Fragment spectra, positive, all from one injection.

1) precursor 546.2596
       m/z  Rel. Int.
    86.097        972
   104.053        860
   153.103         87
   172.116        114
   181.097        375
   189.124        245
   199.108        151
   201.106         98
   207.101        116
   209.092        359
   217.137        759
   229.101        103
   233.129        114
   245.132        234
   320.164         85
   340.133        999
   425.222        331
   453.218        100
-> Ion C23H40N5O8S+, likely [M+H]+ of C23H39N5O8S; structure open. Likely class: Polypeptides. Observed at 120 s.
Candidates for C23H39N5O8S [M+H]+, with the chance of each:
  CSCCC(NC(=O)C1CCCN1C(=O)C(N)CCC(=O)O)C(=O)NC(CC(C)C)C(=O)NCC(=O)O (in silico), p=0.12
  CCC(C)C(NC(=O)C(CCSC)NC(=O)C1CCCN1C(=O)C(N)CCC(=O)O)C(=O)NCC(=O)O (in silico), p=0.04
  other, p=0.84
Assigned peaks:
  453.218 = C21H33N4O5S+
  340.133 = C15H22N3O4S+
  320.164 = C13H26N3O4S+
  233.129 = C13H17N2O2+
  217.137 = C10H21N2OS+
  209.092 = C10H13N2O3+
  207.101 = C10H13N3O2+•
  201.106 = C9H17N2OS+
  199.108 = C9H15N2O3+
  189.124 = C8H17N2O3+
  181.097 = C9H13N2O2+
  172.116 = C9H18NS+
  153.103 = C8H13N2O+
  104.053 = C4H10NS+
  86.097 = C5H12N+

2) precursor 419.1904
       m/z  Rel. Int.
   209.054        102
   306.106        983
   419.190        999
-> The ion is C18H28N4NaO6+. May be an in-source fragment. Observed at 121 s.
Assigned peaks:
  419.190 = precursor
  306.106 = C12H17N3NaO5+
  209.054 = C7H10N2NaO4+

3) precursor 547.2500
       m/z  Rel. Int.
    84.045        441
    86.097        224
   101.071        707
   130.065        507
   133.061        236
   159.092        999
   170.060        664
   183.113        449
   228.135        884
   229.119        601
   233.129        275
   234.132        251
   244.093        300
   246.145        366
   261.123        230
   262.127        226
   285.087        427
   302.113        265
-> Ion C25H35N6O8+, likely [M+H]+ of C25H34N6O8; structure open. Likely class: Polypeptides. Observed at 123 s.
Candidates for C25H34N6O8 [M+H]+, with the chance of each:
  CC(C)C(NC(=O)C(CCC(N)=O)NC(=O)C(CC(=O)O)NC(=O)C(N)Cc1c[nH]c2ccccc12)C(=O)O (in silico), p=0.22
  other, p=0.78
Assigned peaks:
  302.113 = C15H16N3O4+
  285.087 = C15H13N2O4+
  261.123 = C14H17N2O3+
  246.145 = C10H20N3O4+
  244.093 = C9H14N3O5+
  233.129 = C13H17N2O2+
  229.119 = C10H17N2O4+
  228.135 = C10H18N3O3+
  183.113 = C9H15N2O2+
  170.060 = C11H8NO+
  159.092 = C10H11N2+
  133.061 = C4H9N2O3+
  130.065 = C9H8N+
  101.071 = C4H9N2O+
  86.097 = C5H12N+
  84.045 = C4H6NO+

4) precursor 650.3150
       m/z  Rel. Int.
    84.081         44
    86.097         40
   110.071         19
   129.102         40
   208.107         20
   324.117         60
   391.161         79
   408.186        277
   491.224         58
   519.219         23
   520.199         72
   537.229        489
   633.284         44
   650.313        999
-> Ion C27H45N7NaO10+, likely [M+Na]+ of C27H45N7O10; structure open. Observed at 125 s.
Assigned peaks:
  650.313 = precursor
  633.284 = C27H42N6NaO10+
  537.229 = C21H34N6NaO9+
  519.219 = C21H32N6NaO8+
  491.224 = C20H32N6NaO7+
  324.117 = C12H19N3NaO6+
  208.107 = C8H15N3NaO2+
  129.102 = C6H13N2O+
  86.097 = C5H12N+
  84.081 = C5H10N+

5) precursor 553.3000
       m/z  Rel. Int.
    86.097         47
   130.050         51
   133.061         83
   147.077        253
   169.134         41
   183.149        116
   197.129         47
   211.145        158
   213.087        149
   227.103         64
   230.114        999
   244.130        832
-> The ion is C25H41N6O8+. This ion alone may not settle the call. Observed at 129 s.
Assigned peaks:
  244.130 = C10H18N3O4+
  230.114 = C9H16N3O4+
  227.103 = C10H15N2O4+
  213.087 = C9H13N2O4+
  211.145 = C11H19N2O2+
  197.129 = C10H17N2O2+
  183.149 = C10H19N2O+
  169.134 = C9H17N2O+
  147.077 = C5H11N2O3+
  133.061 = C4H9N2O3+
  130.050 = C5H8NO3+
  86.097 = C5H12N+

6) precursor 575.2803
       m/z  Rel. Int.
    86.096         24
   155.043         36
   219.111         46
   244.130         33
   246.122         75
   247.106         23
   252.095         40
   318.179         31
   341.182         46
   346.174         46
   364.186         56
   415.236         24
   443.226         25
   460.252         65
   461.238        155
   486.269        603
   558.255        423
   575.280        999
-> Ion C25H40N6NaO8+, likely [M+Na]+ of C25H40N6O8; structure open. Observed at 131 s.
Assigned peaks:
  575.280 = precursor
  558.255 = C25H37N5NaO8+
  486.269 = C23H37N5NaO5+
  346.174 = C16H25N3NaO4+
  341.182 = C15H25N4O5+
  318.179 = C15H25N3NaO3+
  252.095 = C9H15N3NaO4+
  246.122 = C11H17N3NaO2+
  244.130 = C10H18N3O4+
  219.111 = C10H16N2NaO2+
  155.043 = C4H8N2NaO3+
  86.096 = C5H12N+

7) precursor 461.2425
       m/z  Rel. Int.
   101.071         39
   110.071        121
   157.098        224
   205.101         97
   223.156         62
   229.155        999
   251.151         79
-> The ion is C20H37N4O6S+. Likely class: Carboxylic acids and derivatives. Observed at 131 s.
Assigned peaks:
  251.151 = C12H19N4O2+
  229.155 = C11H21N2O3+
  223.156 = C11H19N4O+
  157.098 = C7H13N2O2+
  110.071 = C5H8N3+

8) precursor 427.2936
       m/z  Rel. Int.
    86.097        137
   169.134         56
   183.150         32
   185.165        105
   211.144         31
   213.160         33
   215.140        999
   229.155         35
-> Ion C21H39N4O5+, likely [M+H]+ of C21H38N4O5; structure open. Likely class: Polypeptides. Observed at 133 s.
Candidates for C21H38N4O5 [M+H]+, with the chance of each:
  CC(C)CC(NC(=O)C(N)C(C)C)C(=O)N1CCCC1C(=O)NC(C(=O)O)C(C)C, p=0.30
  CCC(C)C(NC(=O)C(N)C(C)C)C(=O)N1CCCC1C(=O)NC(C(=O)O)C(C)C (in silico), p=0.06
  CC(C)CC(N)C(=O)NC(C(=O)N1CCCC1C(=O)NC(C(=O)O)C(C)C)C(C)C (in silico), p=0.03
  CCC(C)C(N)C(=O)NC(C(=O)N1CCCC1C(=O)NC(C(=O)O)C(C)C)C(C)C (in silico), p=0.03
  other, p=0.58
Assigned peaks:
  215.140 = C10H19N2O3+
  185.165 = C10H21N2O+
  169.134 = C9H17N2O+
  86.097 = C5H12N+

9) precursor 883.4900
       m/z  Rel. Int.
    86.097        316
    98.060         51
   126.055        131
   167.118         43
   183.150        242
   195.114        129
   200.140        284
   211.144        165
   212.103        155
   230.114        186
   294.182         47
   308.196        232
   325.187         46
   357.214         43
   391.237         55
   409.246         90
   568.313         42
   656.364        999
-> Ion C39H67N10O13+, likely [M+H]+ of C39H66N10O13; structure open. Likely class: Polypeptides. Observed at 136 s.
Assigned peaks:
  294.182 = C15H24N3O3+
  230.114 = C9H16N3O4+
  212.103 = C9H14N3O3+
  211.144 = C11H19N2O2+
  200.140 = C9H18N3O2+
  195.114 = C10H15N2O2+
  183.150 = C10H19N2O+
  167.118 = C9H15N2O+
  126.055 = C6H8NO2+
  98.060 = C5H8NO+
  86.097 = C5H12N+

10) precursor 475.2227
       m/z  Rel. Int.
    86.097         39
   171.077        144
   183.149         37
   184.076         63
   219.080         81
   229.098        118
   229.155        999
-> The ion is C20H35N4O7S+. Observed at 138 s.
Assigned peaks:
  229.155 = C11H21N2O3+
  229.098 = C13H13N2O2+
  171.077 = C7H11N2O3+

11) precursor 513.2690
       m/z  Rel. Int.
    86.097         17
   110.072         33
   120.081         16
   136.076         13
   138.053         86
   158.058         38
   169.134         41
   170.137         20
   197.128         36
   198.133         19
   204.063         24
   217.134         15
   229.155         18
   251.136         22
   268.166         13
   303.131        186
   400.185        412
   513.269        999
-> Ion C25H38N4NaO6+, likely [M+Na]+ of C25H38N4O6; structure open. Likely class: Carboxylic acids and derivatives. Observed at 142 s.
Candidates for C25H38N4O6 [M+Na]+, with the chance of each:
  tyrosyl-l-valyl-l-prolyl-l-leucine, CC(C)CC(NC(=O)C1CCCN1C(=O)C(NC(=O)C(N)Cc1ccc(O)cc1)C(C)C)C(=O)O, p=0.20
  CCC(C)C(NC(=O)C1CCCN1C(=O)C(NC(=O)C(N)Cc1ccc(O)cc1)C(C)C)C(=O)O (in silico), p=0.03
  other, p=0.77
Assigned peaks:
  513.269 = precursor
  400.185 = C19H27N3NaO5+
  229.155 = C11H21N2O3+
  204.063 = C9H11NNaO3+
  197.128 = C10H17N2O2+
  169.134 = C9H17N2O+
  158.058 = C8H9NNaO+
  138.053 = C5H9NNaO2+
  110.072 = C5H8N3+
  86.097 = C5H12N+

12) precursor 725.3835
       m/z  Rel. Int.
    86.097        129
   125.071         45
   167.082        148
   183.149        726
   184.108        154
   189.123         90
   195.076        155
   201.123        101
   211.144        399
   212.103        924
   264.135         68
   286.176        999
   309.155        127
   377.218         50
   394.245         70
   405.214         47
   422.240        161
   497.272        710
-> Ion C32H53N8O11+, likely [M+H]+ of C32H52N8O11; structure open. Likely class: Polypeptides. Observed at 142 s.
Assigned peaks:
  405.214 = C20H29N4O5+
  377.218 = C18H33O8+
  309.155 = C13H25O8+
  286.176 = C13H24N3O4+
  264.135 = C13H18N3O3+
  212.103 = C9H14N3O3+
  211.144 = C11H19N2O2+
  201.123 = C9H17N2O3+
  195.076 = C9H11N2O3+
  189.123 = C8H17N2O3+
  184.108 = C8H14N3O2+
  183.149 = C10H19N2O+
  167.082 = C8H11N2O2+
  125.071 = C6H9N2O+
  86.097 = C5H12N+

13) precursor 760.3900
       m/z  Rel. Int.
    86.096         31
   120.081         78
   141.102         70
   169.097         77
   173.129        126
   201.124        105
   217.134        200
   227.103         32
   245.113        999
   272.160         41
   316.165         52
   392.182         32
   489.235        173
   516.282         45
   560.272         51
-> Ion C36H54N7O11+, likely [M+H]+ of C36H53N7O11; structure open. Likely class: Polypeptides. Observed at 144 s.
Assigned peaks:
  560.272 = C27H38N5O8+
  272.160 = C12H22N3O4+
  245.113 = C8H15N5O4+•
  217.134 = C13H17N2O+
  201.124 = C9H17N2O3+
  173.129 = C8H17N2O2+
  169.097 = C8H13N2O2+
  141.102 = C7H13N2O+
  120.081 = C8H10N+

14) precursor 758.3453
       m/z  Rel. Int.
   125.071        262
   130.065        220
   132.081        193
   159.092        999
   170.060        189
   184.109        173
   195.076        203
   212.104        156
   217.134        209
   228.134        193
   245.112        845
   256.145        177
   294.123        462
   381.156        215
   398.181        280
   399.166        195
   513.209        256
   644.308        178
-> Ion C34H48N9O11+, likely [M+H]+ of C34H47N9O11; structure open. Observed at 148 s.
Assigned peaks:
  398.181 = C19H28NO8+
  294.123 = C15H14N6O+•
  256.145 = C15H18N3O+
  245.112 = C8H15N5O4+•
  228.134 = C10H18N3O3+
  217.134 = C13H17N2O+
  212.104 = C9H14N3O3+
  195.076 = C9H11N2O3+
  184.109 = C8H14N3O2+
  170.060 = C11H8NO+
  159.092 = C10H11N2+
  132.081 = C9H10N+
  130.065 = C9H8N+
  125.071 = C6H9N2O+

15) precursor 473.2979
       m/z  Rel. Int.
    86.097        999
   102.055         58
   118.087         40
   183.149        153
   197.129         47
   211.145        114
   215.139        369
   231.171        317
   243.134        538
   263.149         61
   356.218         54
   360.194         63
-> Ion C22H41N4O7+, likely [M+H]+ of C22H40N4O7; structure open. Observed at 149 s.
Assigned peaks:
  356.218 = C17H30N3O5+
  263.149 = C12H23O6+
  243.134 = C11H19N2O4+
  231.171 = C11H23N2O3+
  215.139 = C10H19N2O3+
  211.145 = C11H19N2O2+
  197.129 = C10H17N2O2+
  183.149 = C10H19N2O+
  118.087 = C5H12NO2+
  102.055 = C4H8NO2+
  86.097 = C5H12N+

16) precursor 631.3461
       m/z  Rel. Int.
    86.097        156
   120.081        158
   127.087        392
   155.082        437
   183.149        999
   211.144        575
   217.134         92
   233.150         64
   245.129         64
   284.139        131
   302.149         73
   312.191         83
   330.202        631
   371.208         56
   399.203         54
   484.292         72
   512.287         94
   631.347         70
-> Ion C31H47N6O8+, likely [M+H]+ of C31H46N6O8; structure open. Likely class: Polypeptides. Observed at 154 s.
Assigned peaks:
  631.347 = precursor
  512.287 = C27H38N5O5+
  399.203 = C21H27N4O4+
  371.208 = C20H27N4O3+
  330.202 = C15H28N3O5+
  284.139 = C16H18N3O2+
  245.129 = C14H17N2O2+
  233.150 = C10H21N2O4+
  217.134 = C13H17N2O+
  211.144 = C11H19N2O2+
  183.149 = C10H19N2O+
  155.082 = C7H11N2O2+
  127.087 = C6H11N2O+
  120.081 = C8H10N+
  86.097 = C5H12N+

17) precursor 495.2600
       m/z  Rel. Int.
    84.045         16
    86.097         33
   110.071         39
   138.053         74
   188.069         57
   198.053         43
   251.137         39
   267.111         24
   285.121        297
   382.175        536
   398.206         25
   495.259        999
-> Ion C25H36N4NaO5+, likely [M+Na]+ of C25H36N4O5; structure open. Likely class: Polypeptides. Observed at 163 s.
Candidates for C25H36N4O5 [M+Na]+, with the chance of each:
  CCC(C)C(NC(=O)C1CCCN1C(=O)C(Cc1ccccc1)NC(=O)C1CCCN1)C(=O)O (in silico), p=0.17
  CC(C)CC(NC(=O)C1CCCN1C(=O)C(Cc1ccccc1)NC(=O)C1CCCN1)C(=O)O (in silico), p=0.05
  other, p=0.78
Assigned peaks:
  495.259 = precursor
  398.206 = C20H29N3NaO4+
  382.175 = C19H25N3NaO4+
  285.121 = C14H18N2NaO3+
  267.111 = C14H16N2NaO2+
  251.137 = C11H20N2NaO3+
  198.053 = C10H9NNaO2+
  188.069 = C9H11NNaO2+
  138.053 = C5H9NNaO2+
  110.071 = C5H8N3+
  86.097 = C5H12N+

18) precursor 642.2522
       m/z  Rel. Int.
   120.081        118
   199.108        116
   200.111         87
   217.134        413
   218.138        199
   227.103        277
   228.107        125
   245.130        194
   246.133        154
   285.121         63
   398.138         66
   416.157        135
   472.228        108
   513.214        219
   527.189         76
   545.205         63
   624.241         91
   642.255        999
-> Formula only (level 4): C30H36FN7O6S, [M+H]+. Observed at 163 s.
Assigned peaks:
  642.255 = precursor
  624.241 = C30H35FN7O5S+
  545.205 = C24H31N7O6S+•
  227.103 = C10H15N2O4+
  217.134 = C13H17N2O+
  199.108 = C9H15N2O3+

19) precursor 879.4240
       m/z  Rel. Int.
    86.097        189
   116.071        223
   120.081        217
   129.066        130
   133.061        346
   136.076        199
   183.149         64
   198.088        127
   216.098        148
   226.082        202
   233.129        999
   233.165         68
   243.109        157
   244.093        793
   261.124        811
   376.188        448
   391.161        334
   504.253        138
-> Ion C43H59N8O12+, likely [M+H]+ of C43H58N8O12; structure open. Observed at 172 s.
Assigned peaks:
  261.124 = C14H17N2O3+
  244.093 = C9H14N3O5+
  243.109 = C9H15N4O4+
  233.165 = C14H21N2O+
  233.129 = C13H17N2O2+
  226.082 = C9H12N3O4+
  216.098 = C8H14N3O4+
  198.088 = C8H12N3O3+
  183.149 = C10H19N2O+
  136.076 = C8H10NO+
  133.061 = C4H9N2O3+
  129.066 = C5H9N2O2+
  120.081 = C8H10N+
  116.071 = C5H10NO2+
  86.097 = C5H12N+

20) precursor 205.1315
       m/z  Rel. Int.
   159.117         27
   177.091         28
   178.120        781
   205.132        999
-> The ion is C10H18N2NaO+. Observed at 173 s.
Assigned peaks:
  205.132 = precursor
  178.120 = C9H17NNaO+

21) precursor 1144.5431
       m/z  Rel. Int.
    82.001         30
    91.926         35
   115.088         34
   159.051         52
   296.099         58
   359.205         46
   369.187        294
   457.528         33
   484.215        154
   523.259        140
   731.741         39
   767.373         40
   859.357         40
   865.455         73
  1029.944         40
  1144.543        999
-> Not annotated. Observed at 174 s.

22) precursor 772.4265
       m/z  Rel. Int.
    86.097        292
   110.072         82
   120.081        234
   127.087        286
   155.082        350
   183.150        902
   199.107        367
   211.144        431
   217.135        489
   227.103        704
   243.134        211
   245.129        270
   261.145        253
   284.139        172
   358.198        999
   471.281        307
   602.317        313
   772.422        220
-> Ion C38H58N7O10+, likely [M+H]+ of C38H57N7O10; structure open. Likely class: Carboxylic acids and derivatives. Observed at 181 s.
Assigned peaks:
  772.422 = precursor
  602.317 = C25H44N7O10+
  471.281 = C22H39N4O7+
  358.198 = C16H28N3O6+
  284.139 = C16H18N3O2+
  261.145 = C11H21N2O5+
  245.129 = C14H17N2O2+
  243.134 = C11H19N2O4+
  227.103 = C10H15N2O4+
  217.135 = C13H17N2O+
  211.144 = C11H19N2O2+
  183.150 = C10H19N2O+
  155.082 = C7H11N2O2+
  127.087 = C6H11N2O+
  120.081 = C8H10N+
  110.072 = C5H8N3+
  86.097 = C5H12N+

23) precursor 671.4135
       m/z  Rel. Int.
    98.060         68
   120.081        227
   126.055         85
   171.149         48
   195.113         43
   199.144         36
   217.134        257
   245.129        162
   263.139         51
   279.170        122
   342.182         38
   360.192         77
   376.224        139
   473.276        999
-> Ion C35H55N6O7+, likely [M+H]+ of C35H54N6O7; structure open. Likely class: Polypeptides. Observed at 187 s.
Candidates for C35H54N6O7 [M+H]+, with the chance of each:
  CC(C)CC(NC(=O)C(Cc1ccccc1)NC(=O)C1CCCN1C(=O)C1CCCN1C(=O)C(NC(=O)C(N)C(C)C)C(C)C)C(=O)O, p=0.47
  CCC(C)C(NC(=O)C(Cc1ccccc1)NC(=O)C1CCCN1C(=O)C1CCCN1C(=O)C(NC(=O)C(N)C(C)C)C(C)C)C(=O)O (in silico), p=0.03
  other, p=0.50
Assigned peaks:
  473.276 = C25H37N4O5+
  376.224 = C20H30N3O4+
  360.192 = C19H26N3O4+
  279.170 = C15H23N2O3+
  263.139 = C14H19N2O3+
  245.129 = C14H17N2O2+
  217.134 = C13H17N2O+
  195.113 = C10H15N2O2+
  171.149 = C9H19N2O+
  126.055 = C6H8NO2+
  120.081 = C8H10N+
  98.060 = C5H8NO+

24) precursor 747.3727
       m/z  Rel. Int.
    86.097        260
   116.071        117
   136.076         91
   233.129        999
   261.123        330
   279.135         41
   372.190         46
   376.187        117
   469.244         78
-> Ion C39H51N6O9+, likely [M+H]+ of C39H50N6O9; structure open. Likely class: Polypeptides. Observed at 196 s.
Candidates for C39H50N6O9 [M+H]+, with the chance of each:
  CC(C)CC(NC(=O)C(Cc1ccccc1)NC(=O)C1CCC(=O)N1)C(=O)N1CCCC1C(=O)NC(Cc1ccc(O)cc1)C(=O)N1CCCC1C(=O)O (in silico), p=0.18
  other, p=0.82
Assigned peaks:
  376.187 = C19H26N3O5+
  261.123 = C14H17N2O3+
  233.129 = C13H17N2O2+
  136.076 = C8H10NO+
  116.071 = C5H10NO2+
  86.097 = C5H12N+

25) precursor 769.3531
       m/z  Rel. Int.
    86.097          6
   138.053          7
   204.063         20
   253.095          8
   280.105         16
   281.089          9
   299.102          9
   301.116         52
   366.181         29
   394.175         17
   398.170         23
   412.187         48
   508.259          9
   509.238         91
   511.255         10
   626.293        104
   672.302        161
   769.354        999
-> Ion C39H50N6NaO9+, likely [M+Na]+ of C39H50N6O9; structure open. Likely class: Polypeptides. Observed at 197 s.
Assigned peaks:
  769.354 = precursor
  626.293 = C30H43N4NaO9+•
  509.238 = C25H34N4NaO6+
  412.187 = C22H26N3O5+
  398.170 = C19H25N3NaO5+
  394.175 = C20H25N3NaO4+
  253.095 = C13H14N2NaO2+
  204.063 = C9H11NNaO3+
  138.053 = C5H9NNaO2+
  86.097 = C5H12N+

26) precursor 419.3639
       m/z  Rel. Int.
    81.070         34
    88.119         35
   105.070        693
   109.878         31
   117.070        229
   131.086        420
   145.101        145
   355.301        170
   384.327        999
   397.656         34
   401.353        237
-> Ion C26H47N2O2+, likely [M+H]+ of C26H46N2O2; structure open. Observed at 287 s.
Assigned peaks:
  401.353 = C26H45N2O+
  384.327 = C26H42NO+
  355.301 = C25H39O+
  145.101 = C11H13+
  131.086 = C10H11+
  117.070 = C9H9+
  105.070 = C8H9+

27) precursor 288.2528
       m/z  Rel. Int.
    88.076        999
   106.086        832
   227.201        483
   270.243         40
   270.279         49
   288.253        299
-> [M+H]+ of C16H33NO3: Lauryl diethanolamide, CCCCCCCCCCCC(=O)N(CCO)CCO, or an isomer much like it. Likely class: Fatty Acyls. Observed at 289 s.
Candidates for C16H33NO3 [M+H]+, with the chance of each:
  Lauryl diethanolamide, CCCCCCCCCCCC(=O)N(CCO)CCO, p=0.16
  other, p=0.84
Assigned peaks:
  288.253 = precursor
  227.201 = C14H27O2+
  106.086 = C4H12NO2+
  88.076 = C4H10NO+

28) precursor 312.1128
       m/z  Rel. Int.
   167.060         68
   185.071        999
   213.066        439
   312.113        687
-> Ion C20H14N3O+, likely [M+H]+ of C20H13N3O; structure open. Observed at 293 s.
Candidates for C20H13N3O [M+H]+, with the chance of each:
  (1H-Indol-3-yl)(9H-pyrido[3,4-b]indol-1-yl)methanone, O=C(c1c[nH]c2ccccc12)c1nccc2c1[nH]c1ccccc12, p=0.16
  Marinoquinoline F, O=C(c1c[nH]c2ccccc12)c1nc2ccccc2c2cc[nH]c12, p=0.10
  other, p=0.74
Assigned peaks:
  312.113 = precursor
  185.071 = C11H9N2O+
  167.060 = C11H7N2+

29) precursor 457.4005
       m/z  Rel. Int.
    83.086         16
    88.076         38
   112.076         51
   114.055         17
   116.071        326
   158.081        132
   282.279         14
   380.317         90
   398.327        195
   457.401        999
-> The ion is C26H53N2O4+. Observed at 307 s.
Assigned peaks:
  457.401 = precursor
  398.327 = C23H44NO4+
  380.317 = C23H42NO3+
  282.279 = C18H36NO+
  158.081 = C7H12NO3+
  116.071 = C5H10NO2+
  114.055 = C5H8NO2+
  112.076 = C6H10NO+
  88.076 = C4H10NO+
  83.086 = C6H11+

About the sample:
Organism: Bacillus subtilis
Acquired on: Q Exactive
Study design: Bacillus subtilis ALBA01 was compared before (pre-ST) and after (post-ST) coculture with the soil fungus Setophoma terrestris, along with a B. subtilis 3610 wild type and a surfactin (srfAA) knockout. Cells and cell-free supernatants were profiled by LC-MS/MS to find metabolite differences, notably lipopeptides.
Medium: LB
Material: whole cells
Data set: Bacilus subtilis fungus interaction II
Repository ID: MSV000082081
